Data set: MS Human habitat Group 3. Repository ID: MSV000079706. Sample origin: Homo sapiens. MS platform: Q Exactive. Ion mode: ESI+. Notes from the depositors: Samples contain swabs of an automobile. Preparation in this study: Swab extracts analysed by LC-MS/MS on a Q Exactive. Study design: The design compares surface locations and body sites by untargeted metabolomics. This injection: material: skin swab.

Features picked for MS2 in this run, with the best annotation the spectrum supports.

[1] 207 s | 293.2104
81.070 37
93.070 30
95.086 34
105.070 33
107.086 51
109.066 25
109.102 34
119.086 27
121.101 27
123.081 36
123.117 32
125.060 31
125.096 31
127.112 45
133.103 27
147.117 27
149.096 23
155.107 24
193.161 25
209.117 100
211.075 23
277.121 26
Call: Composition C18H29O3+; not identified further.
Peak assignments: 209.117 = C12H17O3+ (C6H12 lost); 155.107 = C9H15O2+; 149.096 = C10H13O+; 147.117 = C11H15+; 127.112 = C8H15O+; 125.096 = C8H13O+; 125.060 = C7H9O2+; 123.117 = C9H15+; 121.101 = C9H13+; 119.086 = C9H11+; 109.102 = C8H13+; 107.086 = C8H11+; 105.070 = C8H9+; 95.086 = C7H11+; 93.070 = C7H9+; 81.070 = C6H9+

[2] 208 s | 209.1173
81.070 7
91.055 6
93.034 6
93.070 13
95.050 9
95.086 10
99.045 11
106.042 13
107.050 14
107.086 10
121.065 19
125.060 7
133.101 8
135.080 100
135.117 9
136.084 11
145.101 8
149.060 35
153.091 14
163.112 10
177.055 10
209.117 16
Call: Composition C12H17O3+; not identified further.
Peak assignments: 209.117 = C12H17O3+ (precursor); 163.112 = C11H15O+ (CH2O2 lost); 153.091 = C9H13O2+ (C3H4O lost); 149.060 = C9H9O2+ (C3H8O lost); 145.101 = C11H13+ (CH2O2 + H2O lost); 135.117 = C10H15+ (C2H2O3 lost); 135.080 = C9H11O+ (C3H6O2 lost); 125.060 = C7H9O2+ (C5H8O lost); 121.065 = C8H9O+ (C4H8O2 lost); 107.086 = C8H11+; 107.050 = C7H7O+; 106.042 = C7H6O+•; 99.045 = C5H7O2+; 95.086 = C7H11+; 95.050 = C6H7O+; 93.070 = C7H9+; 93.034 = C6H5O+; 91.055 = C7H7+; 81.070 = C6H9+

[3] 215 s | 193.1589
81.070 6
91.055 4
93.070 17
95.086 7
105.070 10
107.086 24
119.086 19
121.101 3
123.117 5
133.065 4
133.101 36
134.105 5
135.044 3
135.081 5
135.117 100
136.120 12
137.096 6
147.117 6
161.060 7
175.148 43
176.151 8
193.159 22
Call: Likely formula C13H20O ([M+H]+, ion C13H21O+).
Peak assignments: 193.159 = C13H21O+ (precursor); 175.148 = C13H19+ (H2O lost); 147.117 = C11H15+ (C2H6O lost); 137.096 = C9H13O+ (C4H8 lost); 135.117 = C10H15+ (C3H6O lost); 135.081 = C9H11O+ (C4H10 lost); 123.117 = C9H15+ (C4H6O lost); 119.086 = C9H11+ (C4H10O lost); 107.086 = C8H11+ (C5H10O lost); 105.070 = C8H9+ (C5H12O lost); 95.086 = C7H11+ (C6H10O lost); 93.070 = C7H9+; 81.070 = C6H9+
Structure candidates for C13H20O [M+H]+, most likely first: Ionone, CC(=O)C=CC1C(C)=CCCC1(C)C 0.10; 1-(3-methyl-6-prop-1-en-2-ylcyclohex-2-en-1-yl)propan-2-one, C=C(C)C1CCC(C)=CC1CC(C)=O 0.05; pseudoionone, CC(=O)C=CC=C(C)CCC=C(C)C 0.04; other 0.81
